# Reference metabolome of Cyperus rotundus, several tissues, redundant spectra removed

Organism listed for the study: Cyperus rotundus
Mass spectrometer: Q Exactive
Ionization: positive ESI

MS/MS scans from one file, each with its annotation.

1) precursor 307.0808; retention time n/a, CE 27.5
mz:67.0185 int:4.5; mz:68.9978 int:7.5 = C3HO2+; mz:91.0548 int:5.0 = C7H7+; mz:95.0497 int:4.1 = C6H7O+; mz:119.0492 int:11.7 = C8H7O+; mz:123.0441 int:57.6 = C7H7O2+; mz:137.0231 int:5.5 = C7H5O3+; mz:139.0388 int:54.3 = C7H7O3+; mz:147.0439 int:33.3 = C9H7O2+; mz:155.0337 int:100.0 = C7H7O4+; mz:163.0386 int:5.8 = C9H7O3+; mz:165.0546 int:18.5 = C9H9O3+; mz:177.0545 int:8.2 = C10H9O3+; mz:289.0709 int:4.1
Result: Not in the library, but it fragments like 3`,4,4`,5,7-Pentahydroxyflavan (Oc1cc(O)c2c(c1)OC(c1ccc(O)c(O)c1)CC2O) offset by +15.9949 = +O. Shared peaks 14, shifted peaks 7. Likely C15H14O7, observed as [M+H]+. Probably an extra oxygen (hydroxylated or oxidized form); the site is not known. The link is tentative.

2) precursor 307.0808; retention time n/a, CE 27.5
mz:139.0389 int:100.0 = C7H7O3+; mz:163.0389 int:10.0 = C9H7O3+; mz:181.0495 int:5.4 = C9H9O4+ (piece *C1Oc2cc(O)cc(O)c2CC1O)
Result: Level 2: Epigallocatechin | C15H14O7 | [M+H]+ | Oc1cc(O)c2c(c1)OC(c1cc(O)c(O)c(O)c1)C(O)C2. Belongs to Flavonoids.

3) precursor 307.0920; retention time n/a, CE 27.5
mz:119.0495 int:6.1 = C8H7O+; mz:123.0441 int:29.2 = C7H7O2+; mz:130.0651 int:99.6 = C9H8N+; mz:132.0443 int:24.9 = C8H6NO+; mz:139.0388 int:34.7 = C7H7O3+; mz:146.0594 int:7.1 = C9H8NO+; mz:147.0439 int:16.5 = C9H7O2+; mz:155.0336 int:47.3 = C7H7O4+; mz:157.0758 int:80.7 = C10H9N2+; mz:158.0599 int:100.0 = C10H8NO+; mz:163.0385 int:7.7 = C9H7O3+; mz:165.0545 int:7.2 = C9H9O3+; mz:173.0704 int:6.3 = C10H9N2O+; mz:175.0864 int:48.4 = C10H11N2O+; mz:177.0541 int:7.2 = C10H9O3+; mz:201.0654 int:4.6 = C11H9N2O2+; mz:221.0922 int:4.2 = C11H13N2O3+ (loss of C3H2O3); mz:243.0768 int:9.8 = C13H11N2O3+ (loss of CH2O2 + H2O); mz:261.0868 int:34.5 = C13H13N2O4+ (loss of CH2O2); mz:289.0811 int:7.3 = C14H13N2O5+ (loss of H2O)
Result: Likely formula C14H14N2O6 ([M+H]+, ion C14H15N2O6+). (p = 0.94)

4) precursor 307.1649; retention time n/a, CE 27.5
mz:55.0550 int:15.0 = C4H7+; mz:57.0343 int:31.2 = C3H5O+; mz:67.0549 int:12.8 = C5H7+; mz:69.0707 int:13.7 = C5H9+; mz:79.0547 int:11.6 = C6H7+; mz:81.0704 int:20.6 = C6H9+; mz:91.0547 int:18.9 = C7H7+; mz:93.0704 int:18.9 = C7H9+; mz:94.0655 int:13.1 = C6H8N+; mz:95.0859 int:20.1 = C7H11+; mz:105.0700 int:13.1 = C8H9+; mz:107.0857 int:12.5 = C8H11+; mz:109.1014 int:12.6 = C8H13+; mz:119.0855 int:14.4 = C9H11+; mz:121.1014 int:11.6 = C9H13+; mz:132.0810 int:15.4 = C9H10N+; mz:134.0963 int:19.4 = C9H12N+; mz:136.1119 int:20.7 = C9H14N+; mz:139.0390 int:24.1 = C7H7O3+; mz:146.0960 int:22.9 = C10H12N+; mz:148.1117 int:18.3 = C10H14N+; mz:160.1120 int:12.3 = C11H14N+; mz:172.0751 int:16.6 = C11H10NO+; mz:188.1068 int:55.9 = C12H14NO+; mz:192.0653 int:17.3 = C10H10NO3+; mz:192.1380 int:46.5 = C12H18NO+; mz:202.1223 int:32.5 = C13H16NO+; mz:233.1292 int:13.6 = C13H17N2O2+ (loss of C3H6O2); mz:234.1123 int:22.6 = C13H16NO3+ (loss of C3H7NO); mz:236.0914 int:18.9 = C12H14NO4+ (loss of C4H9N); mz:244.1331 int:59.0 = C15H18NO2+ (loss of CH5NO2); mz:248.0913 int:30.0 = C13H14NO4+ (loss of C3H9N); mz:251.1390 int:16.9 = C13H19N2O3+ (loss of C3H4O); mz:261.1595 int:28.4 = C15H21N2O2+ (loss of CH2O2); mz:290.1384 int:71.4 = C16H20NO4+ (loss of NH3); mz:307.1645 int:100.0 = precursor
Result: Ion formula C16H23N2O4+; adduct and structure open. (p = 0.97)

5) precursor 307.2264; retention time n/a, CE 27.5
mz:55.0187 int:27.4 = C3H3O+; mz:55.0550 int:31.4 = C4H7+; mz:67.0550 int:44.1 = C5H7+; mz:69.0706 int:22.6 = C5H9+; mz:79.0549 int:54.2 = C6H7+; mz:81.0705 int:51.4 = C6H9+; mz:91.0547 int:39.1 = C7H7+; mz:93.0703 int:45.8 = C7H9+; mz:95.0495 int:17.3 = C6H7O+; mz:95.0860 int:33.3 = C7H11+; mz:97.0652 int:33.5 = C6H9O+; mz:97.1015 int:14.0 = C7H13+; mz:105.0702 int:53.8 = C8H9+; mz:107.0493 int:21.8 = C7H7O+; mz:107.0858 int:69.7 = C8H11+; mz:109.1013 int:18.1 = C8H13+; mz:119.0857 int:27.8 = C9H11+; mz:121.0650 int:14.8 = C8H9O+; mz:121.1013 int:25.7 = C9H13+; mz:125.0962 int:25.2 = C8H13O+; mz:131.0851 int:22.1 = C10H11+; mz:133.1013 int:27.1 = C10H13+; mz:135.0440 int:13.1 = C8H7O2+; mz:135.1169 int:15.1 = C10H15+; mz:137.0596 int:42.3 = C8H9O2+; mz:138.0627 int:29.6; mz:139.0389 int:44.4 = C7H7O3+; mz:145.1009 int:21.2 = C11H13+; mz:147.1163 int:18.1 = C11H15+; mz:149.0961 int:30.1 = C10H13O+; mz:159.1168 int:16.2 = C12H15+; mz:163.1112 int:12.4 = C11H15O+; mz:173.1323 int:14.7 = C13H17+; mz:257.1899 int:14.8 = C18H25O+ (loss of CH6O2); mz:275.2004 int:100.0 = C18H27O2+ (loss of CH4O); mz:307.2256 int:20.2 = precursor
Result: Ion formula C19H31O3+; adduct and structure open. (p = 1.00)

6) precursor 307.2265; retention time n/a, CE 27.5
mz:55.0550 int:18.0 = C4H7+; mz:67.0550 int:28.6 = C5H7+; mz:69.0706 int:14.9 = C5H9+; mz:71.0500 int:10.2 = C4H7O+; mz:79.0549 int:27.0 = C6H7+; mz:81.0705 int:31.5 = C6H9+; mz:91.0547 int:37.7 = C7H7+; mz:93.0704 int:32.2 = C7H9+; mz:95.0495 int:8.6 = C6H7O+; mz:95.0859 int:24.4 = C7H11+; mz:97.0652 int:12.5 = C6H9O+; mz:105.0702 int:43.0 = C8H9+; mz:107.0857 int:21.1 = C8H11+; mz:109.0652 int:19.2 = C7H9O+; mz:109.1013 int:13.6 = C8H13+; mz:117.0699 int:13.1 = C9H9+; mz:119.0857 int:33.6 = C9H11+; mz:121.0285 int:19.9 = C7H5O2+; mz:121.0648 int:11.4 = C8H9O+; mz:121.1015 int:15.2 = C9H13+; mz:123.0806 int:17.5 = C8H11O+; mz:131.0855 int:16.4 = C10H11+; mz:133.1012 int:22.0 = C10H13+; mz:135.0805 int:8.3 = C9H11O+; mz:137.0960 int:11.4 = C9H13O+; mz:139.0386 int:13.2 = C7H7O3+; mz:145.1013 int:16.1 = C11H13+; mz:147.1168 int:19.2 = C11H15+; mz:149.0960 int:8.9 = C10H13O+; mz:151.1117 int:20.2 = C10H15O+; mz:159.1161 int:10.4 = C12H15+; mz:163.1115 int:10.5 = C11H15O+; mz:165.1278 int:10.3 = C11H17O+; mz:257.1905 int:9.6 = C18H25O+ (loss of CH6O2); mz:275.2006 int:45.3 = C18H27O2+ (loss of CH4O); mz:307.2267 int:100.0 = precursor
Result: Ion formula C19H31O3+; adduct and structure open. (p = 1.00).
Possible structures for C19H30O3 [M+H]+ (probability): CCC=CCC1C(=O)C=CC1CCCCCCCC(=O)OC 10% | other 90%

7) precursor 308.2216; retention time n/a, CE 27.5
mz:122.0364 int:6.9; mz:137.0596 int:100.0 = C8H9O2+
Result: Neutral formula C18H29NO3 ([M+H]+); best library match Dihydrocapsaicin, SMILES COc1cc(CNC(=O)CCCCCCC(C)C)ccc1O. The isomer n-vanillyldecanamide (CCCCCCCCCC(=O)NCc1ccc(O)c(OC)c1) fits about as well. (Benzenoids / Phenols)

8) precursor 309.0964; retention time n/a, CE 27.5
mz:91.0547 int:9.6 = C7H7+; mz:119.0493 int:23.1 = C8H7O+; mz:147.0439 int:100.0 = C9H7O2+; mz:165.0546 int:7.9 = C9H9O3+; mz:309.0972 int:4.1 = precursor
Result: Ion formula C15H17O7+; adduct and structure open. Class: Cinnamic acids and derivatives. (p = 1.00)

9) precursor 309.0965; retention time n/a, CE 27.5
mz:55.0550 int:1.1 = C4H7+; mz:67.0549 int:1.7 = C5H7+; mz:79.0547 int:1.3 = C6H7+; mz:81.0704 int:1.4 = C6H9+; mz:83.0497 int:1.1 = C5H7O+; mz:84.0812 int:1.3; mz:91.0551 int:1.9 = C7H7+; mz:99.0810 int:2.3 = C6H11O+; mz:109.0653 int:1.5 = C7H9O+; mz:119.0493 int:2.6 = C8H7O+; mz:137.0596 int:3.1 = C8H9O2+; mz:147.0441 int:8.2 = C9H7O2+; mz:153.1273 int:1.1; mz:163.0386 int:1.4 = C9H7O3+; mz:165.0550 int:1.2 = C9H9O3+; mz:175.0390 int:1.2 = C10H7O3+; mz:177.0184 int:1.5 = C9H5O4+; mz:177.0547 int:1.1 = C10H9O3+; mz:178.0258 int:2.2 = C9H6O4+•; mz:179.0340 int:4.4 = C9H7O4+; mz:191.0343 int:1.1 = C10H7O4+; mz:192.0409 int:1.2; mz:193.0492 int:1.8 = C10H9O4+; mz:206.0207 int:4.6 = C10H6O5+•; mz:207.0287 int:6.0 = C10H7O5+; mz:207.9995 int:1.9; mz:222.0163 int:4.1 = C10H6O6+•; mz:223.0234 int:3.0 = C10H7O6+ (loss of C5H10O); mz:233.0444 int:6.0 = C12H9O5+ (loss of C3H8O2); mz:237.0393 int:20.6 = C11H9O6+ (loss of C4H8O); mz:238.0425 int:1.2; mz:259.0598 int:1.8 = C14H11O5+ (loss of CH6O2); mz:277.0702 int:13.1 = C14H13O6+ (loss of CH4O); mz:291.0860 int:3.8 = C15H15O6+ (loss of H2O); mz:294.0731 int:1.9; mz:309.0966 int:100.0 = precursor
Result: Ion formula C15H17O7+; adduct and structure open. (p = 1.00)

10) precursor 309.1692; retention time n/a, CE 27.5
mz:55.0549 int:7.6 = C4H7+; mz:57.0343 int:7.3 = C3H5O+; mz:67.0551 int:12.1 = C5H7+; mz:69.0706 int:8.6 = C5H9+; mz:79.0548 int:12.2 = C6H7+; mz:81.0706 int:24.7 = C6H9+; mz:91.0547 int:12.7 = C7H7+; mz:93.0702 int:13.1 = C7H9+; mz:95.0498 int:5.7 = C6H7O+; mz:95.0860 int:17.3 = C7H11+; mz:105.0701 int:12.2 = C8H9+; mz:107.0860 int:12.7 = C8H11+; mz:109.1016 int:8.3 = C8H13+; mz:111.0807 int:5.5 = C7H11O+; mz:119.0857 int:9.3 = C9H11+; mz:121.0647 int:5.1 = C8H9O+; mz:121.1014 int:6.5 = C9H13+; mz:123.1168 int:6.3 = C9H15+; mz:131.0855 int:24.0 = C10H11+; mz:133.1010 int:9.8 = C10H13+; mz:135.0806 int:7.8 = C9H11O+; mz:143.0858 int:9.8 = C11H11+; mz:145.1011 int:14.8 = C11H13+; mz:147.0441 int:10.8 = C9H7O2+; mz:147.1165 int:6.8 = C11H15+; mz:157.1013 int:19.1 = C12H13+; mz:159.0804 int:31.6 = C11H11O+; mz:159.1170 int:13.8 = C12H15+; mz:175.1121 int:12.2 = C12H15O+; mz:185.1324 int:16.6 = C14H17+; mz:187.1478 int:14.8 = C14H19+; mz:203.1429 int:5.4 = C14H19O+; mz:213.1275 int:37.6 = C15H17O+ (loss of C2H8O4); mz:219.1374 int:5.2 = C14H19O2+ (loss of C3H6O3); mz:231.1378 int:64.3 = C15H19O2+ (loss of C2H6O3); mz:249.1486 int:100.0 = C15H21O3+ (loss of C2H4O2)
Result: Likely formula C17H24O5 ([M+H]+, ion C17H25O5+). (p = 0.88)

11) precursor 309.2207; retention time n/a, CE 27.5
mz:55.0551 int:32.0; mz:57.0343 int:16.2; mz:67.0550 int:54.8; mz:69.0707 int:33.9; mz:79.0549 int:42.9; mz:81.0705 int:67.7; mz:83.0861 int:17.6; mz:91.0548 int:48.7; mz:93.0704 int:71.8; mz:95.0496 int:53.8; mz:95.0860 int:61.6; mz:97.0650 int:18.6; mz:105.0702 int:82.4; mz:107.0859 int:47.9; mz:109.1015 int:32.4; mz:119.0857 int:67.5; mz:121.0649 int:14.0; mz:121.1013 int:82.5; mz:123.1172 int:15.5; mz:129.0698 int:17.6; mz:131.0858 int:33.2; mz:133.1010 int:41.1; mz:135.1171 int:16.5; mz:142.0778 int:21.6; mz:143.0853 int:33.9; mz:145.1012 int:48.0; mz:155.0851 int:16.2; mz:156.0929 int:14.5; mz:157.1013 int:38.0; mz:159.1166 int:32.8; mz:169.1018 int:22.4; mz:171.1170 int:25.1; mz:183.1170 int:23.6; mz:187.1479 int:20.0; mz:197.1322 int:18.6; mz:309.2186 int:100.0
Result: Unassigned.

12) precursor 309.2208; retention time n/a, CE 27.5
mz:55.0550 int:10.6 = C4H7+; mz:67.0550 int:26.8 = C5H7+; mz:69.0705 int:16.2 = C5H9+; mz:79.0548 int:26.0 = C6H7+; mz:81.0705 int:33.3 = C6H9+; mz:91.0546 int:34.8 = C7H7+; mz:93.0703 int:59.1 = C7H9+; mz:95.0496 int:43.5 = C6H7O+; mz:95.0859 int:30.9 = C7H11+; mz:97.0652 int:17.7 = C6H9O+; mz:105.0702 int:73.6 = C8H9+; mz:107.0858 int:32.7 = C8H11+; mz:109.0650 int:10.4 = C7H9O+; mz:109.1015 int:16.4 = C8H13+; mz:117.0701 int:14.8 = C9H9+; mz:119.0857 int:54.1 = C9H11+; mz:121.1013 int:100.0 = C9H13+; mz:129.0701 int:12.3 = C10H9+; mz:131.0855 int:26.4 = C10H11+; mz:133.1013 int:35.4 = C10H13+; mz:142.0776 int:15.5 = C11H10+•; mz:143.0857 int:22.5 = C11H11+; mz:145.1011 int:39.4 = C11H13+; mz:147.1167 int:10.2 = C11H15+; mz:155.0853 int:12.6 = C12H11+; mz:157.1009 int:29.4 = C12H13+; mz:159.1167 int:32.2 = C12H15+; mz:161.0963 int:10.2 = C11H13O+; mz:169.1008 int:18.2 = C13H13+; mz:171.1164 int:17.8 = C13H15+; mz:173.1320 int:14.3 = C13H17+; mz:183.1165 int:11.4 = C14H15+; mz:187.1486 int:18.2 = C14H19+; mz:197.1320 int:9.7 = C15H17+; mz:291.2098 int:9.9; mz:309.2208 int:65.5 = precursor
Result: Ion formula C22H29O+; adduct and structure open. (p = 0.97)

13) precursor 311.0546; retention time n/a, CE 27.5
mz:79.0547 int:0.6; mz:81.0341 int:1.4 = C5H5O+; mz:89.0390 int:1.1 = C7H5+; mz:107.0496 int:0.7; mz:117.0336 int:1.0 = C8H5O+; mz:121.0286 int:1.9 = C7H5O2+; mz:135.0440 int:6.8; mz:137.0235 int:0.9 = C7H5O3+; mz:149.0233 int:3.2 = C8H5O3+; mz:161.0233 int:2.0 = C9H5O3+; mz:167.0338 int:3.5; mz:177.0181 int:12.4 = C9H5O4+; mz:181.0648 int:0.9 = C13H9O+; mz:195.0284 int:0.8 = C9H7O5+; mz:209.0588 int:0.5; mz:237.0544 int:1.0 = C15H9O3+ (loss of C2H2O3); mz:255.0652 int:0.5 = C15H11O4+ (loss of C2O2); mz:265.0491 int:0.9 = C16H9O4+ (loss of CH2O2); mz:283.0601 int:3.5 = C16H11O5+ (loss of CO); mz:293.0436 int:0.7 = C17H9O5+ (loss of H2O); mz:311.0546 int:100.0 = precursor
Result: Ion formula C17H11O6+; adduct and structure open. Class: Flavonoids. (p = 1.00)

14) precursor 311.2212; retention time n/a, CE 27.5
mz:55.0550 int:19.2 = C4H7+; mz:57.0342 int:5.0 = C3H5O+; mz:57.0708 int:15.3 = C4H9+; mz:67.0549 int:16.1 = C5H7+; mz:69.0705 int:9.2 = C5H9+; mz:71.0862 int:10.5 = C5H11+; mz:79.0548 int:11.0 = C6H7+; mz:81.0706 int:18.3 = C6H9+; mz:83.0862 int:11.6 = C6H11+; mz:91.0546 int:8.2 = C7H7+; mz:93.0703 int:15.7 = C7H9+; mz:95.0494 int:5.2 = C6H7O+; mz:95.0860 int:17.6 = C7H11+; mz:97.1016 int:6.4 = C7H13+; mz:99.0810 int:6.3 = C6H11O+; mz:105.0704 int:7.2 = C8H9+; mz:107.0858 int:10.6 = C8H11+; mz:109.1013 int:9.1 = C8H13+; mz:111.0445 int:12.1 = C6H7O2+; mz:119.0857 int:5.8 = C9H11+; mz:121.0650 int:4.3 = C8H9O+; mz:121.1012 int:9.1 = C9H13+; mz:133.1014 int:4.3 = C10H13+; mz:135.0445 int:4.9 = C8H7O2+; mz:135.1167 int:4.1 = C10H15+; mz:145.1009 int:6.1 = C11H13+; mz:153.0543 int:9.1 = C8H9O3+; mz:165.1275 int:7.5 = C11H17O+; mz:181.1222 int:5.8 = C11H17O2+; mz:191.1064 int:7.3; mz:209.1169 int:58.1 = C12H17O3+; mz:237.1119 int:53.6; mz:255.1231 int:7.4; mz:275.2002 int:6.5 = C18H27O2+ (loss of 2 H2O); mz:293.2105 int:100.0 = C18H29O3+ (loss of H2O); mz:294.2147 int:4.6
Result: Ion formula C18H31O4+; adduct and structure open. (p = 1.00)

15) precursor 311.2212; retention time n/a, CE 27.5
mz:55.0550 int:40.7 = C4H7+; mz:67.0550 int:83.3 = C5H7+; mz:69.0707 int:46.2 = C5H9+; mz:79.0548 int:57.0 = C6H7+; mz:81.0705 int:78.3 = C6H9+; mz:83.0860 int:28.1 = C6H11+; mz:91.0547 int:48.9 = C7H7+; mz:93.0704 int:57.5 = C7H9+; mz:95.0496 int:20.4 = C6H7O+; mz:95.0860 int:86.5 = C7H11+; mz:97.0652 int:19.9 = C6H9O+; mz:105.0702 int:41.6 = C8H9+; mz:107.0496 int:100.0 = C7H7O+; mz:107.0857 int:43.9 = C8H11+; mz:109.0652 int:18.1 = C7H9O+; mz:109.1015 int:45.7 = C8H13+; mz:117.0700 int:15.8 = C9H9+; mz:119.0859 int:35.7 = C9H11+; mz:121.0286 int:24.0 = C7H5O2+; mz:121.1013 int:27.2 = C9H13+; mz:123.0805 int:20.4 = C8H11O+; mz:123.1168 int:23.1 = C9H15+; mz:125.0962 int:15.8 = C8H13O+; mz:131.0857 int:31.7 = C10H11+; mz:133.1014 int:37.1 = C10H13+; mz:135.0439 int:29.0 = C8H7O2+; mz:135.1170 int:22.6 = C10H15+; mz:137.0597 int:88.7 = C8H9O2+; mz:145.1013 int:21.3 = C11H13+; mz:147.1168 int:18.5 = C11H15+; mz:149.0960 int:16.3 = C10H13O+; mz:163.1121 int:14.9 = C11H15O+; mz:177.0182 int:61.5; mz:275.2005 int:71.5 = C18H27O2+ (loss of 2 H2O); mz:283.0604 int:18.1; mz:293.2115 int:20.8 = C18H29O3+ (loss of H2O)
Result: Ion formula C18H31O4+; adduct and structure open. (p = 1.00)

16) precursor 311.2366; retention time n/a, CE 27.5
mz:55.0550 int:39.4 = C4H7+; mz:57.0343 int:16.5 = C3H5O+; mz:57.0707 int:24.0 = C4H9+; mz:67.0551 int:36.3 = C5H7+; mz:69.0706 int:90.3 = C5H9+; mz:71.0863 int:15.4 = C5H11+; mz:79.0549 int:22.5 = C6H7+; mz:81.0704 int:45.8 = C6H9+; mz:83.0861 int:47.4 = C6H11+; mz:91.0547 int:39.1 = C7H7+; mz:93.0704 int:100.0 = C7H9+; mz:95.0497 int:55.3 = C6H7O+; mz:95.0860 int:81.5 = C7H11+; mz:97.0654 int:27.2 = C6H9O+; mz:97.1015 int:29.7 = C7H13+; mz:105.0702 int:64.5 = C8H9+; mz:107.0860 int:53.5 = C8H11+; mz:109.1016 int:42.1 = C8H13+; mz:117.0700 int:17.7 = C9H9+; mz:119.0856 int:70.3 = C9H11+; mz:121.0651 int:17.6 = C8H9O+; mz:121.1015 int:55.5 = C9H13+; mz:123.0807 int:19.7 = C8H11O+; mz:123.1170 int:16.8 = C9H15+; mz:131.0856 int:20.7 = C10H11+; mz:133.1013 int:40.9 = C10H13+; mz:135.1163 int:21.4 = C10H15+; mz:145.1013 int:39.1 = C11H13+; mz:147.1166 int:22.7 = C11H15+; mz:157.1007 int:26.0 = C12H13+; mz:159.1170 int:47.6 = C12H15+; mz:161.0961 int:18.8 = C11H13O+; mz:169.1012 int:14.7 = C13H13+; mz:171.1169 int:18.4 = C13H15+; mz:177.1641 int:17.6 = C13H21+; mz:189.1633 int:15.2 = C14H21+
Result: Ion formula C22H31O+; adduct and structure open. (p = 0.99).
Possible structures (probability): Desogestrel, C#CC1(O)CCC2C3CCC4=CCCCC4C3C(=C)CC21CC as [M+H]+ 7% | CC(C=CC=C(C)C1=CC2=C(C)CCCC2(C)CCC1)=CC=O as [M+H]+ 7% | CC(C=CC=C(C)C1=CC2=C(CCC1)CCCC2(C)C)=CC=O as [M+H]+ 6% | CC12Cc3cocc3CC1CCC1C2CCC2(C)C1CCC2(C)O as [M+H-H2O]+ 4% | other 76%

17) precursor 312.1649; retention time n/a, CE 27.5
mz:57.0342 int:4.8 = C3H5O+; mz:61.0292 int:11.4 = C2H5O2+; mz:69.0342 int:13.6 = C4H5O+; mz:69.0705 int:11.6 = C5H9+; mz:81.0341 int:7.1 = C5H5O+; mz:85.0290 int:100.0 = C4H5O2+; mz:87.0810 int:15.8 = C5H11O+; mz:91.0394 int:5.8 = C3H7O3+; mz:97.0288 int:23.4 = C5H5O2+; mz:99.0445 int:4.3 = C5H7O2+; mz:109.0288 int:7.9 = C6H5O2+; mz:110.0715 int:5.1; mz:127.0392 int:22.8 = C6H7O3+; mz:133.0857 int:4.8 = C6H13O3+; mz:145.0494 int:41.2 = C6H9O4+; mz:150.0548 int:28.8 = C8H8NO2+; mz:151.0389 int:6.9 = C8H7O3+; mz:162.0546 int:4.4 = C9H8NO2+; mz:163.0601 int:10.2 = C6H11O5+; mz:204.1015 int:5.2; mz:250.1072 int:8.9
Result: Ion formula C12H26NO8+; adduct and structure open. (p = 1.00)

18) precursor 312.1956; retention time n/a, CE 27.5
mz:91.0548 int:24.3 = C7H7+; mz:118.0654 int:22.1 = C8H8N+; mz:119.0495 int:10.7 = C8H7O+; mz:132.0809 int:8.4 = C9H10N+; mz:146.0962 int:8.1 = C10H12N+; mz:176.1434 int:100.0 = C12H18N+; mz:312.1955 int:76.6 = precursor
Result: Ion formula C20H26NO2+; adduct and structure open. (p = 0.99)
